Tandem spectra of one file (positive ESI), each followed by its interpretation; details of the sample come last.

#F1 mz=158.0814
158.0814   999 = C7H12NO3+ precursor
87.0442   919 = C4H7O2+ (C3H5NO lost)
86.0602   344 = C4H8NO+ (C3H4O2 lost)
102.0915   181 = C5H12NO+ (C2O2 lost)
112.0759   104 = C6H10NO+ (CH2O2 lost)
125.0026   90
106.9919   24
97.0076   23
98.0966   21
What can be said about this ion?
Tentative composition C7H12NO3+. (p = 0.76). It comes off at 4.5 min.

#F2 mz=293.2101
275.2001   999 = C18H27O2+ (H2O lost)
163.1118   680 = C11H15O+
177.1274   620 = C12H17O+
161.0962   532 = C11H13O+
107.0492   503 = C7H7O+
99.0803   460 = C6H11O+
93.0701   448 = C7H9+
95.0858   382 = C7H11+
81.0700   358 = C6H9+
151.1121   356 = C10H15O+
293.2100   330 = C18H29O3+ precursor
107.0857   312 = C8H11+
133.1012   308 = C10H13+
83.0856   301 = C6H11+
229.1956   300 = C17H25+ (CH2O2 + H2O lost)
105.0701   288 = C8H9+
79.0545   285 = C6H7+
91.0543   274 = C7H7+
159.1170   253 = C12H15+
121.1012   249 = C9H13+
257.1909   244 = C18H25O+ (2 H2O lost)
137.0959   241 = C9H13O+
173.1321   206 = C13H17+
145.1014   206 = C11H13+
135.1169   188 = C10H15+
95.0491   185 = C6H7O+
109.1009   185 = C8H13+
131.0856   181 = C10H11+
Identity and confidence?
Ion formula C18H29O3+; adduct and structure open. (p = 1.00). It comes off at 4.6 min.

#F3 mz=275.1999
173.1328   999 = C13H17+
275.2001   604 = C18H27O2+ precursor
159.1171   543 = C12H15+
119.0856   433 = C9H11+
145.1013   417 = C11H13+
135.0804   406 = C9H11O+
133.1013   403 = C10H13+
131.0857   369 = C10H11+
257.1904   352 = C18H25O+ (H2O lost)
121.1015   348 = C9H13+
157.1010   345 = C12H13+
199.1479   312 = C15H19+ (C3H8O2 lost)
105.0700   311 = C8H9+
107.0858   296 = C8H11+
95.0857   283 = C7H11+
109.0647   229 = C7H9O+
147.1169   212 = C11H15+
111.0804   211 = C7H11O+
239.1791   206 = C18H23+ (2 H2O lost)
201.1271   188 = C14H17O+ (C4H10O lost)
93.0698   165 = C7H9+
183.1167   157
187.1481   144 = C14H19+ (C4H8O2 lost)
109.1014   140 = C8H13+
177.1274   129 = C12H17O+ (C6H10O lost)
171.1160   127 = C13H15+
174.1403   125 = C13H18+•
169.1012   86
Best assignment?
Ion formula C18H27O2+; adduct and structure open. Class: Prenol lipids. (p = 1.00). It comes off at 4.7 min.

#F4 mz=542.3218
146.9818   999 = C2H5NaO4P+
483.2483   616 = C23H41NaO7P+ (C3H9N lost)
337.2736   334 = C21H37O3+
86.0965   302 = C5H12N+
542.3218   283 = C26H50NNaO7P+ precursor
95.0855   82 = C7H11+
81.0701   78 = C6H9+
359.2558   77 = C21H36NaO3+
104.1070   40
109.1012   39
83.0857   38
93.0699   26
97.1012   25
123.1169   22
Best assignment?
Likely formula C26H50NO7P ([M+Na]+, ion C26H50NNaO7P+). Class: Glycerophospholipids. (p = 0.98). It comes off at 5.0 min.

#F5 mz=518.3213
146.9817   999 = C2H5NaO4P+
459.2481   947 = C21H41NaO7P+ (C3H9N lost)
313.2729   559 = C19H37O3+
104.1070   549 = C5H14NO+
518.3214   423 = C24H50NNaO7P+ precursor
86.0965   351 = C5H12N+
95.0855   72 = C7H11+
85.1012   55 = C6H13+
83.0857   40 = C6H11+
109.1014   38 = C8H13+
81.0698   38 = C6H9+
97.1011   32 = C7H13+
123.1164   27 = C9H15+
257.2473   26
239.2374   21
335.2552   21
Identity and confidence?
Lipid LPC 16:0 (C24H50NO7P, [M+Na]+), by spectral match. Class: lysophosphatidylcholine. It comes off at 5.1 min.

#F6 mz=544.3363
104.1069   999 = C5H14NO+
485.2638   642 = C23H43NaO7P+ (C3H9N lost)
146.9817   332 = C2H5NaO4P+
544.3368   194 = C26H52NNaO7P+ precursor
86.0965   187 = C5H12N+
339.2894   137 = C21H39O3+
95.0855   21 = C7H11+
Identity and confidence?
[M+Na]+ of LPC 18:1, C26H52NO7P; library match, given at the level the spectrum supports. (lysophosphatidylcholine). It comes off at 5.2 min.

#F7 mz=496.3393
184.0733   999 = C5H15NO4P+
104.1070   779 = C5H14NO+
496.3398   203 = C24H51NO7P+ precursor
86.0965   180 = C5H12N+
478.3289   77 = C24H49NO6P+ (H2O lost)
124.9998   74 = C2H6O4P+
313.2731   24
Which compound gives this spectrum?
LPC 16:0, C24H50NO7P, [M+H]+; lysophosphatidylcholine by its class-specific fragments. Branching and the place of the chain on the backbone are not determined. It comes off at 5.2 min.

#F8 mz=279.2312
95.0855   999 = C7H11+
81.0700   905 = C6H9+
109.1012   339 = C8H13+
279.2313   316 = C18H31O2+ precursor
123.1167   210 = C9H15+
137.1325   185 = C10H17+
173.1324   119
121.1011   86 = C9H13+
93.0699   84 = C7H9+
107.0855   76 = C8H11+
135.1167   72 = C10H15+
149.1325   66 = C11H17+
131.0855   65 = C10H11+
151.1481   63 = C11H19+
159.1169   61
83.0856   58 = C6H11+
79.0543   56 = C6H7+
209.1535   52 = C13H21O2+ (C5H10 lost)
187.1479   52
195.1378   47 = C12H19O2+ (C6H12 lost)
147.1166   45 = C11H15+
191.1427   44 = C13H19O+ (C5H12O lost)
223.1694   43 = C14H23O2+ (C4H8 lost)
133.1010   41 = C10H13+
163.1480   39 = C12H19+
261.2208   39 = C18H29O+ (H2O lost)
243.2102   37 = C18H27+ (2 H2O lost)
119.0855   36 = C9H11+
Best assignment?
FA 18:3, C18H30O2, [M+H]+ (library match). Compound class: fatty acid. It comes off at 5.2 min.

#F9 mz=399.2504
199.0730   999 = C6H16O5P+
101.0961   399 = C6H13O+
299.1614   385 = C12H28O6P+
83.0857   382 = C6H11+
143.0105   164 = C2H8O5P+
98.9843   162 = H4O4P+
399.2518   68 = C18H40O7P+ precursor
124.9999   59 = C2H6O4P+
240.1749   45
Which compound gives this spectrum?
Tri(butoxyethyl)phosphate, C18H39O7P, [M+H]+, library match (level 2). SMILES CCCCOCCOP(=O)(OCCOCCCC)OCCOCCCC. Compound class: Organic acids and derivatives / Organic phosphoric acids and derivatives. It comes off at 5.3 min.

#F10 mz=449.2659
337.2733   999 = C21H37O3+
169.0260   325 = C4H10O5P+
112.9997   302 = CH6O4P+
81.0700   227 = C6H9+
95.0855   226 = C7H11+
109.1011   116 = C8H13+
83.0856   87 = C6H11+
93.0698   66 = C7H9+
97.1011   61 = C7H13+
263.2365   60 = C18H31O+
121.1011   57 = C9H13+
123.1167   54 = C9H15+
133.1011   51 = C10H13+
107.0854   50 = C8H11+
79.0543   46 = C6H7+
119.0854   41 = C9H11+
187.0365   41 = C4H12O6P+
245.2260   38
147.1167   35
91.0542   35
135.1167   34
161.1323   34
105.0698   33
163.1480   26
149.1324   25
175.1480   24
137.1323   20
Best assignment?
Likely formula C22H41O7P ([M+H]+, ion C22H42O7P+). Class: Glycerophospholipids. (p = 0.97). It comes off at 5.3 min.
Ranked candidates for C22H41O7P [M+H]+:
0.44 CCCCCC=CCC=CCCCCCCCC(=O)OCC(O)COP(=O)(O)OC
0.05 CCCCCC=CCC=CCCCCCCCC(=O)OC(CO)COP(=O)(O)OC (in silico)
0.51 none of these

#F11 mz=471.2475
134.9817   999 = CH5NaO4P+
337.2734   433 = C21H37O3+
471.2480   424 = C22H41NaO7P+ precursor
81.0700   136 = C6H9+
95.0855   120 = C7H11+
359.2557   119 = C21H36NaO3+
109.1011   63 = C8H13+
83.0856   61 = C6H11+
93.0699   42 = C7H9+
97.1012   33
123.1166   32
121.1012   31
79.0544   28
107.0854   28
209.0187   26
133.1010   26
119.0856   25
135.1169   21
Which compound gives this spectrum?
Likely formula C22H41O7P ([M+Na]+, ion C22H41NaO7P+). Class: Glycerophospholipids. (p = 0.94). It comes off at 5.3 min.
Ranked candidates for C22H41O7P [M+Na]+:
0.43 CCCCCC=CCC=CCCCCCCCC(=O)OCC(O)COP(=O)(O)OC
0.06 CCCCCC=CCC=CCCCCCCCC(=O)OC(CO)COP(=O)(O)OC (in silico)
0.51 none of these

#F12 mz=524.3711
184.0734   999 = C5H15NO4P+
86.0965   142 = C5H12N+
147.0765   135
130.0499   113 = C5H8NO3+
131.0534   50
124.9998   50 = C2H6O4P+
84.0446   49 = C4H6NO+
148.0805   41
149.0809   22
104.1070   20
Best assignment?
lysophosphatidylcholine; LPC 18:0; C26H54NO7P; [M+H]+. It comes off at 5.4 min.

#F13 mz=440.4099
440.4100   999 = C27H54NO3+ precursor
340.3213   712 = C21H42NO2+
283.2627   466 = C18H35O2+
102.0914   143 = C5H12NO+
300.2891   106 = C18H38NO2+
85.0649   52 = C5H9O+
123.1168   37 = C9H15+
84.0810   30 = C5H10N+
81.0700   26
384.3475   17
83.0855   15
What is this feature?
Likely formula C27H53NO3 ([M+H]+, ion C27H54NO3+). Class: Fatty Acyls. (p = 0.98). It comes off at 5.4 min.
Ranked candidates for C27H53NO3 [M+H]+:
0.20 CCCCCCCCCCCCCCCC(=O)OCCN1C(C)(C)CC(O)CC1(C)C (in silico)
0.80 none of these

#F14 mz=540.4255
340.3213   999 = C21H42NO2+
540.4257   588 = C31H58NO6+ precursor
283.2627   501 = C18H35O2+
123.1168   318 = C9H15+
102.0914   245 = C5H12NO+
81.0700   121 = C6H9+
84.0809   51 = C5H10N+
366.3358   39
95.0856   35
300.2884   29
86.0965   27
189.1234   20
Which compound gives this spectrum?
Ion formula C31H58NO6+; adduct and structure open. Class: Fatty Acyls. (p = 0.99). It comes off at 5.4 min.

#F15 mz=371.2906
200.1281   999 = C10H18NO3+
182.1176   831 = C10H16NO2+
136.1121   360 = C9H14N+
155.1067   284 = C9H15O2+
164.1071   242 = C10H14NO+
312.2529   125 = C18H34NO3+ (C2H5NO lost)
137.0961   124 = C9H13O+
242.1386   99 = C12H20NO4+
109.1012   67 = C8H13+
121.1012   62 = C9H13+
119.0855   49 = C9H11+
95.0855   47 = C7H11+
154.1229   20
What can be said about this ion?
Ion formula C20H39N2O4+; adduct and structure open. Class: Fatty Acyls. (p = 1.00). It comes off at 5.5 min.

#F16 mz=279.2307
81.0700   999 = C6H9+
95.0856   890 = C7H11+
109.1012   557 = C8H13+
279.2315   520 = C18H31O2+ precursor
149.0234   472
123.1168   395 = C9H15+
137.1326   174 = C10H17+
121.1012   112 = C9H13+
107.0856   110 = C8H11+
173.1323   104
93.0698   81 = C7H9+
135.1167   78 = C10H15+
261.2206   77 = C18H29O+ (H2O lost)
187.1486   67
83.0856   67 = C6H11+
79.0543   64 = C6H7+
147.1167   60 = C11H15+
119.0855   55 = C9H11+
149.1324   53 = C11H17+
151.1481   51 = C11H19+
131.0857   49 = C10H11+
161.1325   47 = C12H17+
223.1692   43 = C14H23O2+ (C4H8 lost)
97.1012   43 = C7H13+
209.1539   42 = C13H21O2+ (C5H10 lost)
159.1168   42
243.2106   41
219.0574   39
Annotation?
Lipid FA 18:3 (C18H30O2, [M+H]+), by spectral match. The chain is known only by its carbons and double bonds. (fatty acid). It comes off at 5.5 min.

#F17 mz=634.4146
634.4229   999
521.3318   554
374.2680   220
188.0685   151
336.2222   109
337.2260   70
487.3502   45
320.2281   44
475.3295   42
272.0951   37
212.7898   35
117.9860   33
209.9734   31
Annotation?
Unassigned. It comes off at 5.6 min.

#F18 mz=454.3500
259.2420   999 = C19H31+
177.1635   282 = C13H21+
135.1168   212 = C10H15+
331.2625   78
189.1627   62
133.1010   61 = C10H13+
81.0700   56 = C6H9+
380.0293   55
108.0292   46
123.1384   45
149.1325   42 = C11H17+
Annotation?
Likely formula C26H44O5 ([M+NH4]+, ion C26H48NO5+). Class: Prenol lipids. (p = 0.94). It comes off at 5.7 min.
Ranked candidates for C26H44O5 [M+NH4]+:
0.12 CC(C)C1=CC2CCC3C(C)(C(=O)OCCOCCOCCO)CCCC3(C)C2CC1 (in silico)
0.88 none of these

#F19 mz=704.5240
575.5040   999 = C37H67O4+
95.0856   209 = C7H11+
81.0701   179 = C6H9+
109.1013   91 = C8H13+
169.0263   77 = C4H10O5P+
85.1012   61 = C6H13+
93.0699   51 = C7H9+
123.1165   50 = C9H15+
97.1012   49 = C7H13+
83.0856   46 = C6H11+
313.2743   24
447.3460   22
79.0545   21
What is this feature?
Ion formula C38H75NO8P+; adduct and structure open. Class: Glycerophospholipids. (p = 1.00). It comes off at 5.8 min.

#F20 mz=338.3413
338.3415   999 = C22H44NO+ precursor
97.1012   504 = C7H13+
83.0856   503 = C6H11+
321.3150   443 = C22H41O+ (NH3 lost)
303.3042   352 = C22H39+ (H2O + NH3 lost)
95.0856   320 = C7H11+
81.0700   284 = C6H9+
111.1168   252 = C8H15+
135.1168   250 = C10H15+
109.1012   247 = C8H13+
149.1325   230 = C11H17+
121.1012   219 = C9H13+
100.0757   162 = C5H10NO+
114.0913   142 = C6H12NO+
97.0648   141 = C6H9O+
107.0856   138 = C8H11+
128.1069   136 = C7H14NO+
111.0804   134 = C7H11O+
123.1171   129 = C9H15+
85.1013   121 = C6H13+
163.1480   119 = C12H19+
177.1638   108 = C13H21+
125.0961   107 = C8H13O+
93.0700   95 = C7H9+
125.1326   79 = C9H17+
142.1225   78 = C8H16NO+
139.1119   77 = C9H15O+
86.0601   63 = C4H8NO+
Best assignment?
Likely formula C22H43NO ([M+H]+, ion C22H44NO+). Class: Fatty Acyls. (p = 0.97). It comes off at 6.2 min.

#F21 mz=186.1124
101.0597   999 = C5H9O2+ (C4H7NO lost)
186.1131   393 = C9H16NO3+ precursor
87.0440   218 = C4H7O2+ (C5H9NO lost)
121.9661   105
126.0913   26
What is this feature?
Ion formula C9H16NO3+; adduct and structure open. (p = 0.99). It comes off at 6.4 min.

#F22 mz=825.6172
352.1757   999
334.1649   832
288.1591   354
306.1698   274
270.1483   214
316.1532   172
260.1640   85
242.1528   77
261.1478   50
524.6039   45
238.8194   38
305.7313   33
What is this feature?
Unknown. It comes off at 6.4 min.

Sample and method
Organism or sample type: Zea mays
Acquired on: Q-Exactive
Preparation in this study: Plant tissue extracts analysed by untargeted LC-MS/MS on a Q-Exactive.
Material: seed
Time: time point T3
Treatment: uninoculated control
Study: Corn Time Laps II
Accession: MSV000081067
